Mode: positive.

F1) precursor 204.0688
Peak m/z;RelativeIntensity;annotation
58.0656;0.136;C3H8N+
60.0448;0.836;C2H6NO+
73.0108;0.085;C3H5S+
84.0444;0.245;C4H6NO+
84.9597;0.338;
85.0285;0.131;C4H5O2+
95.0854;0.075;C7H11+
98.9866;0.083;
99.0263;0.251;C5H7S+
99.0441;0.086;C5H7O2+
102.9702;0.076;
107.0854;0.091;C8H11+ (H3NO3S lost)
109.1010;0.131;C8H13+ (HNO3S lost)
114.0548;0.072;C5H8NO2+ (C3H6OS lost)
116.0528;0.282;C5H10NS+ (C3H4O3 lost)
116.9970;0.132;
126.0548;0.159;C6H8NO2+ (C2H6OS lost)
130.0498;0.222;C5H8NO3+ (C3H6S lost)
135.0076;0.200;
141.0908;0.133;C8H13O2+ (HNOS lost)
144.9921;0.157;
145.0317;1.000;C6H9O2S+ (C2H5NO lost)
162.0582;0.946;C6H12NO2S+ (C2H2O lost)
163.0025;0.585;
163.0752;0.076;
167.1067;0.112;
181.0130;0.090;
187.0967;0.092;
Result: Likely formula C8H13NO3S ([M+H]+, ion C8H14NO3S+). (p = 0.92). RT 2.4 min.
Structure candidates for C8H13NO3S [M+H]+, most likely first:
3-acetyl-2-ethyl-1,3-thiazolidine-4-carboxylic acid, CCC1SCC(C(=O)O)N1C(C)=O, p=0.22
N-acetyl-S-allylcysteine, C=CCSCC(NC(C)=O)C(=O)O, p=0.12
not listed, p=0.66

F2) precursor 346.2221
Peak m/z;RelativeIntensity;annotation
60.0811;0.120;C3H10N+
61.0400;0.089;
67.0545;0.074;C5H7+
71.0493;0.047;C4H7O+
75.0442;0.092;C3H7O2+
79.0542;0.046;C6H7+
81.0699;0.156;C6H9+
85.0284;0.354;C4H5O2+
93.0698;0.689;C7H9+
94.0733;0.069;
95.0857;0.054;C7H11+
97.1010;0.099;C7H13+
107.0854;0.239;C8H11+
121.1014;0.064;C9H13+
123.0801;0.057;C8H11O+
123.1167;0.109;C9H15+
125.0959;0.243;C8H13O+
130.0496;0.046;C5H8NO3+
135.1166;0.123;C10H15+
141.0182;0.125;C6H5O4+
143.1066;0.085;C8H15O2+
149.0955;0.060;C10H13O+
151.1116;0.071;C10H15O+
167.1067;0.110;C10H15O2+
171.0652;0.221;C8H11O4+
255.1201;0.046;
269.1384;0.123;C14H21O5+ (C3H11NO lost)
346.2224;1.000;precursor
Result: CAR 10:1;O2, C17H31NO6, [M+H]+; acylcarnitine by its class-specific fragments. Only the carbons, unsaturation and extra oxygens of the chain are known. RT 2.4 min.

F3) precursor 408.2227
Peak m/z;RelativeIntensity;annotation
80.0496;0.138;C5H6N+
85.0284;0.068;C4H5O2+
94.0652;0.084;C6H8N+
97.0282;0.073;C5H5O2+
135.1166;0.067;C10H15+
162.0764;0.073;C6H12NO4+
192.1382;0.102;C12H18NO+
195.1377;0.089;C12H19O2+
198.1490;0.071;C11H20NO2+
210.1486;0.334;C12H20NO2+
222.1485;0.183;C13H20NO2+
228.1589;0.078;C12H22NO3+
234.1480;0.082;
246.1489;0.074;C15H20NO2+
252.1589;0.126;
264.1584;0.065;C15H22NO3+
288.1586;0.072;C17H22NO3+
306.1691;0.135;C17H24NO4+
324.1792;0.111;C17H26NO5+ (CH8O4 lost)
336.1801;0.107;C18H26NO5+ (H8O4 lost)
342.1906;0.357;C17H28NO6+ (CH6O3 lost)
354.1910;0.630;C18H28NO6+ (3 H2O lost)
355.1942;0.082;
372.2014;1.000;C18H30NO7+ (2 H2O lost)
373.2047;0.115;
390.2121;0.539;C18H32NO8+ (H2O lost)
391.2181;0.068;
408.2224;0.312;precursor
Result: Likely formula C18H33NO9 ([M+H]+, ion C18H34NO9+). (p = 0.76). RT 2.3 min.

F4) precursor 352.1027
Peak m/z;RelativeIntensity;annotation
85.0284;0.048;C4H5O2+
99.0804;0.045;C6H11O+
114.0662;0.041;
130.0651;1.000;C9H8N+
131.0684;0.057;
141.0180;0.046;C6H5O4+
141.0908;0.065;C8H13O2+
170.0600;0.195;C11H8NO+
172.0755;0.048;C11H10NO+
174.0548;0.048;C10H8NO2+
175.0583;0.063;
176.0704;0.109;C10H10NO2+
177.0545;0.060;C10H9O3+
184.0756;0.046;C12H10NO+
196.0755;0.041;C13H10NO+
232.0640;0.055;
241.0730;0.054;
270.0751;0.040;C15H12NO4+ (CH6O4 lost)
288.0861;0.046;C15H14NO5+ (CH2O2 + H2O lost)
Result: Likely formula C16H17NO8 ([M+H]+, ion C16H18NO8+). (p = 0.97). RT 2.4 min.

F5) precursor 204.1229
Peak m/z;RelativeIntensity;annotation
57.0339;0.041;C3H5O+
60.0448;0.079;C2H6NO+
69.0701;0.068;C5H9+
71.0493;0.050;C4H7O+
72.0810;0.178;C4H10N+
79.0543;0.081;C6H7+
84.9597;0.048;
86.0964;0.883;C5H12N+
93.0698;0.072;C7H9+
97.0647;0.047;C6H9O+
102.0548;0.049;C4H8NO2+
107.0854;0.222;C8H11+ (CH7NO4 lost)
121.1010;0.102;
132.1018;0.044;C6H14NO2+ (C3H4O2 lost)
149.0961;0.120;
158.1175;1.000;C8H16NO2+ (CH2O2 lost)
159.1208;0.046;
163.0025;0.078;
167.1067;0.045;
Result: The ion is C9H18NO4+. Likely class: Carboxylic acids and derivatives. (p = 1.00). RT 2.5 min.

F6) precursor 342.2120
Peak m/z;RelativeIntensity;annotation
60.0812;0.070;
85.0284;0.742;C4H5O2+
87.0440;0.380;C4H7O2+
89.0596;0.963;C4H9O2+
100.0755;0.101;
107.0854;0.054;C8H11+
113.0595;0.693;C6H9O2+
131.0701;0.079;C6H11O3+
133.0858;1.000;C6H13O3+
135.0802;0.176;C9H11O+
163.0751;0.057;C10H11O2+
169.1333;0.107;
175.0966;0.045;C8H15O4+
177.1121;0.099;C8H17O4+
181.0856;0.105;C10H13O3+
219.1229;0.048;
221.1386;0.076;C10H21O5+
237.1117;0.093;
265.1065;0.117;
283.1165;0.055;
307.1742;0.337;C14H27O7+ (H2O + NH3 lost)
Result: Likely formula C14H28O8 ([M+NH4]+, ion C14H32NO8+). Likely class: Organooxygen compounds. (p = 0.98). RT 2.5 min.

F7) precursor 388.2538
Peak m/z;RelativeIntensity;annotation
89.0597;1.000;C4H9O2+ (*CCOCCO)
133.0858;0.620;C6H13O3+ (*CCOCCOCCO)
177.1120;0.182;C8H17O4+ (*CCOCCOCCOCCO)
371.2274;0.159;C16H35O9+ (NH3 lost)
Result: C16H34O9, seen as [M+NH4]+; assigned to Octaethylene glycol, OCCOCCOCCOCCOCCOCCOCCOCCO. Likely class: Organooxygen compounds. (p = 0.90). RT 2.4 min.
Structure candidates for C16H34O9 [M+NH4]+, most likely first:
Octaethylene glycol, OCCOCCOCCOCCOCCOCCOCCOCCO, p=0.90
not listed, p=0.10

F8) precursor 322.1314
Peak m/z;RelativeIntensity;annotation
76.0216;0.065;C2H6NS+
81.0700;0.211;C6H9+
84.0444;0.169;C4H6NO+
88.0392;0.215;C3H6NO2+
95.0854;0.288;C7H11+
97.0647;0.463;C6H9O+
113.0418;0.061;C6H9S+
118.0318;0.073;C4H8NOS+
120.0807;0.759;C8H10N+
122.0269;0.431;C3H8NO2S+
123.0803;0.761;C8H11O+
130.0498;0.589;C5H8NO3+
141.0908;1.000;C8H13O2+
146.0268;0.109;C5H8NO2S+
157.0684;0.055;C8H13OS+
162.0218;0.120;C5H8NO3S+
164.0374;0.195;C5H10NO3S+
164.1068;0.149;C10H14NO+
166.0861;0.335;C9H12NO2+
181.0679;0.091;C10H13OS+
199.0787;0.267;C10H15O2S+
217.0892;0.795;C10H17O3S+
258.1156;0.176;C12H20NO3S+ (CH2O2 + H2O lost)
259.1052;0.055;
276.1257;0.094;C12H22NO4S+ (CH2O2 lost)
286.1099;0.064;C13H20NO4S+ (2 H2O lost)
304.1205;0.136;C13H22NO5S+ (H2O lost)
305.1836;0.089;
Result: Likely formula C13H23NO6S ([M+H]+, ion C13H24NO6S+). Likely class: Carboxylic acids and derivatives. (p = 0.98). RT 2.4 min.

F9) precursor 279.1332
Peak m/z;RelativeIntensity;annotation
67.0545;0.057;C5H7+
74.0238;0.065;C2H4NO2+
82.0652;0.442;C5H8N+
84.0808;0.235;C5H10N+
94.0650;0.211;C6H8N+
110.0600;0.078;C6H8NO+
120.0807;0.286;C8H10N+
122.0599;0.527;C7H8NO+
124.0757;0.065;C7H10NO+
128.0704;0.261;C6H10NO2+
130.0862;0.061;C6H12NO2+
134.0963;0.360;C9H12N+
146.0963;0.357;C10H12N+
148.0756;0.162;C9H10NO+
148.1119;0.884;C10H14N+
158.0963;0.154;C11H12N+
161.1073;0.078;C10H13N2+
162.0912;0.057;C10H12NO+
163.1228;0.139;C10H15N2+
174.0912;0.135;C11H12NO+
175.1228;1.000;C11H15N2+
176.1068;0.068;C11H14NO+
176.1259;0.059;
191.1178;0.249;C11H15N2O+ (C3H4O3 lost)
192.1018;0.236;C11H14NO2+ (C3H5NO2 lost)
209.1285;0.095;C11H17N2O2+ (C3H2O2 lost)
219.1128;0.149;C12H15N2O2+ (C2H4O2 lost)
237.1231;0.216;C12H17N2O3+ (C2H2O lost)
Result: Ion formula probably C14H19N2O4+. (p = 0.52). RT 2.4 min.

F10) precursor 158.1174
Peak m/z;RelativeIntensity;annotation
69.0701;0.130;C5H9+ (C3H7NO2 lost)
70.0654;0.043;C4H8N+ (C4H8O2 lost)
83.0492;0.078;C5H7O+ (C3H9NO lost)
86.0964;1.000;C5H12N+ (C3H4O2 lost)
97.0647;0.093;C6H9O+ (C2H7NO lost)
98.0600;0.052;C5H8NO+ (C3H8O lost)
112.0756;0.062;C6H10NO+ (C2H6O lost)
114.0661;0.086;
135.0075;0.047;
158.1174;0.171;precursor
Result: The ion is C8H16NO2+. (p = 0.99). RT 2.5 min.

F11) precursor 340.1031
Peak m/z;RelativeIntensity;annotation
85.0284;0.392;C4H5O2+
133.0647;0.063;C9H9O+
136.0756;0.050;C8H10NO+
141.0181;0.141;C6H5O4+
161.0598;0.042;C10H9O2+
162.0544;0.043;C9H8NO2+
164.0705;1.000;C9H10NO2+
165.0739;0.050;
197.0806;0.089;C10H13O4+
Result: Likely formula C15H17NO8 ([M+H]+, ion C15H18NO8+). Likely class: Organooxygen compounds. (p = 0.94). RT 2.4 min.
Structure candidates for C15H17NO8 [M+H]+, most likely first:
O=C1CCc2cc(OC3OC(C(=O)O)C(O)C(O)C3O)ccc2N1, p=0.29
C=CC(=O)Nc1ccc(OC2OC(C(=O)O)C(O)C(O)C2O)cc1, p=0.04
5-Hydroxy-6-methoxyindole glucuronide, COc1cc2[nH]ccc2cc1OC1OC(C(=O)O)C(O)C(O)C1O, p=0.04
not listed, p=0.63

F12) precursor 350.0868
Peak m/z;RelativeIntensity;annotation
85.0285;0.047;C4H5O2+
130.0650;0.090;C9H8N+
146.0600;0.395;C9H8NO+
174.0549;1.000;C10H8NO2+
175.0583;0.060;
183.1491;0.110;
332.0758;0.113;C16H14NO7+ (H2O lost)
350.0873;0.114;precursor
Result: Likely formula C16H15NO8 ([M+H]+, ion C16H16NO8+). (p = 0.97). RT 2.4 min.

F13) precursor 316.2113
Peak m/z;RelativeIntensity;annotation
60.0811;0.084;C3H10N+
67.0545;0.042;C5H7+
84.0444;0.073;C4H6NO+
85.0284;1.000;C4H5O2+
93.0698;0.058;C7H9+
95.0854;0.181;C7H11+
97.1011;0.154;C7H13+
109.1011;0.173;C8H13+
119.0854;0.116;C9H11+
125.0959;0.041;C8H13O+
129.0656;0.082;
130.0498;0.098;C5H8NO3+
137.0960;0.334;C9H13O+
142.1224;0.042;C8H16NO+
143.1065;0.061;C8H15O2+
147.0763;0.054;
155.1065;0.091;C9H15O2+
170.0600;0.081;
170.1174;0.109;C9H16NO2+
239.1274;0.098;C13H19O4+ (C3H11NO lost)
253.1545;0.043;
316.2112;0.583;precursor
Result: Fragments are those of a acylcarnitine. Mass fits CAR 9:1;O, C16H29NO5, as [M+H]+. RT 2.3 min.

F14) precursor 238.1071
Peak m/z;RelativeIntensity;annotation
56.0499;0.174;C3H6N+
61.0400;0.066;
74.0602;0.531;C3H8NO+
91.0542;0.677;C7H7+ benzyl/tropylium
102.0549;0.697;C4H8NO2+
120.0654;1.000;C4H10NO3+ (*NC(C(=O)O)C(C)O)
179.0698;0.094;
192.1013;0.069;C11H14NO2+ (CH2O2 lost)
220.0963;0.084;C12H14NO3+ (H2O lost)
238.1064;0.061;precursor
Result: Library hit: CC(O)C(NC(=O)Cc1ccccc1)C(=O)O; C12H15NO4; [M+H]+. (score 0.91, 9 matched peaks). RT 2.3 min.

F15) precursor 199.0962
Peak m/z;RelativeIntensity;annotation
55.0182;0.045;C3H3O+
72.0810;0.068;
79.0543;0.128;C6H7+
85.0285;0.057;C4H5O2+
91.0542;0.198;C7H7+
93.0698;0.667;C7H9+
95.0490;0.047;C6H7O+
107.0491;0.142;C7H7O+ (C3H8O3 lost)
107.0854;0.153;C8H11+ (C2H4O4 lost)
117.0698;0.275;C9H9+ (CH6O4 lost)
121.0647;0.196;C8H9O+ (C2H6O3 lost)
125.0961;0.041;C8H13O+ (C2H2O3 lost)
126.1275;0.044;
135.0803;1.000;C9H11O+ (CH2O2 + H2O lost)
136.0837;0.047;
139.0752;0.181;C8H11O2+ (C2H4O2 lost)
145.0648;0.109;C10H9O+ (3 H2O lost)
153.0910;0.262;C9H13O2+ (CH2O2 lost)
155.0702;0.156;C8H11O3+ (C2H4O lost)
163.0752;0.602;C10H11O2+ (2 H2O lost)
181.0855;0.130;C10H13O3+ (H2O lost)
199.0960;0.310;precursor
Result: The ion is C10H15O4+. (p = 1.00). RT 2.4 min.

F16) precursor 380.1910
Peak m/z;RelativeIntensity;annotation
59.0496;0.068;C3H7O+
75.0442;0.245;C3H7O2+
81.0699;0.091;C6H9+
85.0285;0.041;C4H5O2+
93.0699;1.000;C7H9+
95.0855;0.089;C7H11+
105.0698;0.042;C8H9+
107.0854;0.089;C8H11+
123.0803;0.147;C8H11O+
123.1167;0.187;C9H15+
133.1010;0.070;C10H13+
135.1166;0.093;C10H15+
141.0181;0.168;C6H5O4+
141.0910;0.058;C8H13O2+
151.0755;0.073;C9H11O2+
151.1117;0.293;C10H15O+
159.0289;0.056;C6H7O5+
169.0860;0.107;C9H13O3+
169.1222;0.138;C10H17O2+
187.0964;0.120;C9H15O4+
Result: Likely formula C16H26O9 ([M+NH4]+, ion C16H30NO9+). (p = 0.96). RT 2.4 min.

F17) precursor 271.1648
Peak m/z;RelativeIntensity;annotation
84.0808;0.921;C5H10N+
86.0965;0.048;C5H12N+
100.0756;0.044;C5H10NO+
126.0912;0.679;C7H12NO+
165.1386;0.236;C10H17N2+
183.1491;1.000;C10H19N2O+ (C3H4O3 lost)
184.1523;0.041;
225.1233;0.056;C11H17N2O3+ (C2H6O lost)
225.1597;0.916;C12H21N2O2+ (CH2O2 lost)
226.1631;0.061;
229.1544;0.148;C11H21N2O3+ (C2H2O lost)
235.1325;0.046;
253.1546;0.167;C13H21N2O3+ (H2O lost)
271.1647;0.156;precursor
Result: Likely formula C13H22N2O4 ([M+H]+, ion C13H23N2O4+). (p = 0.94). RT 2.5 min.

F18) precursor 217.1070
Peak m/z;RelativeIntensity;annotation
71.0493;0.065;C4H7O+
79.0543;0.119;C6H7+
86.0964;0.131;
91.0541;0.180;C7H7+
93.0698;0.502;C7H9+
95.0491;0.098;C6H7O+
97.0648;0.185;C6H9O+
102.0549;0.070;
107.0491;0.107;C7H7O+
107.0854;0.122;C8H11+
117.0697;0.197;C9H9+
121.0647;0.161;C8H9O+ (C2H8O4 lost)
125.0960;0.148;C8H13O+ (C2H4O4 lost)
130.0650;0.123;
135.0803;0.752;C9H11O+ (CH6O4 lost)
137.0595;0.097;C8H9O2+ (C2H8O3 lost)
139.0752;0.897;C8H11O2+ (C2H6O3 lost)
144.0806;0.068;
145.0647;0.081;C10H9O+ (H8O4 lost)
153.0909;0.445;C9H13O2+ (CH2O2 + H2O lost)
155.0701;1.000;C8H11O3+ (C2H6O2 lost)
155.1057;0.069;C9H15O2+ (CH2O3 lost)
157.0858;0.665;C8H13O3+ (C2H4O2 lost)
163.0752;0.454;C10H11O2+ (3 H2O lost)
170.1173;0.111;
172.0757;0.108;
181.0858;0.235;C10H13O3+ (2 H2O lost)
199.0963;0.597;C10H15O4+ (H2O lost)
Result: Formula only (level 4): ion C10H17O5+; adduct uncertain. RT 2.5 min.

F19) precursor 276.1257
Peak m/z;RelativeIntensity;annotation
79.0543;0.045;C6H7+
91.0541;0.094;C7H7+
93.0698;0.279;C7H9+
107.0490;0.091;C7H7O+
107.0854;0.077;C8H11+
117.0697;0.188;C9H9+
121.0646;0.276;C8H9O+
135.0802;0.866;C9H11O+
145.0647;0.065;C10H9O+
153.0909;0.179;C9H13O2+
163.0752;1.000;C10H11O2+
164.0786;0.049;
181.0857;0.793;C10H13O3+ (C2H9NOS lost)
182.0892;0.040;
199.0962;0.421;C10H15O4+ (C2H7NS lost)
259.0993;0.412;C12H19O4S+ (NH3 lost)
276.1256;0.076;precursor
Result: Likely formula C12H18O4S ([M+NH4]+, ion C12H22NO4S+). (p = 0.93). RT 2.5 min.

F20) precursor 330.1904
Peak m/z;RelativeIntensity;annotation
60.0811;0.198;C3H10N+
81.0699;0.045;C6H9+
85.0284;0.707;C4H5O2+
95.0854;0.135;C7H11+
105.0698;0.114;C8H9+
123.0803;0.633;C8H11O+
124.0838;0.031;
133.0646;0.048;C9H9O+
141.0909;0.036;C8H13O2+
144.1018;0.066;C7H14NO2+
151.0752;0.673;C9H11O2+
152.0786;0.034;
169.0857;0.134;C9H13O3+
253.1066;0.126;C13H17O5+ (C3H11NO lost)
330.1904;1.000;precursor
Result: Lipid: CAR 9:2;O2 (C16H27NO6, [M+H]+). RT 2.4 min.

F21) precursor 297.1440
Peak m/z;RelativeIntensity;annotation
61.0400;0.524;
82.0652;0.321;C5H8N+
84.0809;0.219;C5H10N+
85.0283;0.087;C4H5O2+
94.0651;0.114;C6H8N+
120.0804;0.118;C8H10N+
122.0599;0.457;C7H8NO+
128.0705;0.268;C6H10NO2+
134.0964;0.274;C9H12N+
145.0284;0.121;C9H5O2+
146.0963;0.273;C10H12N+
148.0758;0.113;C9H10NO+
148.1120;0.646;C10H14N+
149.0233;0.095;C8H5O3+
158.0968;0.114;C11H12N+
161.1069;0.083;C10H13N2+
163.1229;0.130;C10H15N2+
170.0811;0.078;C8H12NO3+
174.0913;0.131;C11H12NO+
175.1229;1.000;C11H15N2+
177.0545;0.876;C10H9O3+
191.1177;0.336;C11H15N2O+
192.1017;0.289;C11H14NO2+
209.1284;0.088;C11H17N2O2+ (C3H4O3 lost)
219.1132;0.240;C12H15N2O2+ (C2H6O3 lost)
237.1231;0.397;C12H17N2O3+ (C2H4O2 lost)
251.1391;0.124;C13H19N2O3+ (CH2O2 lost)
279.1334;0.354;C14H19N2O4+ (H2O lost)
Result: Likely formula C14H20N2O5 ([M+H]+, ion C14H21N2O5+). (p = 0.77). RT 2.4 min.
Structure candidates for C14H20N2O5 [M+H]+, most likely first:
CC(=O)NC(CCCCn1c(C=O)ccc1CO)C(=O)O (in silico), p=0.07
CC(=O)OCc1ccc(C=O)n1CCCCC(N)C(=O)O (in silico), p=0.03
not listed, p=0.90

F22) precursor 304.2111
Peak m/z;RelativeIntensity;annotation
60.0812;0.152;C3H10N+
85.0284;1.000;C4H5O2+
86.0964;0.058;C5H12N+
97.1011;0.098;C7H13+
99.0803;0.061;C6H11O+
125.0960;0.263;C8H13O+
129.0656;0.067;
130.0502;0.162;C5H8NO3+
130.0650;0.493;C9H8N+
143.1066;0.182;C8H15O2+
147.0762;0.086;
158.0600;0.054;
227.1278;0.109;C12H19O4+ (C3H11NO lost)
304.2110;0.616;precursor
Result: acylcarnitine; CAR 8:0;O; C15H29NO5; [M+H]+. RT 2.3 min.

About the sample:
Species: Homo sapiens
MS platform: Q Exactive
Preparation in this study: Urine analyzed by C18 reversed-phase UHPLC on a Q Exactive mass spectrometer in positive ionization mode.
Material: urine
Method: C18 RP-UHPLC positive mode, Q Exactive
Clinical group: type 1 diabetes
Study: SEED Grants - - Urine
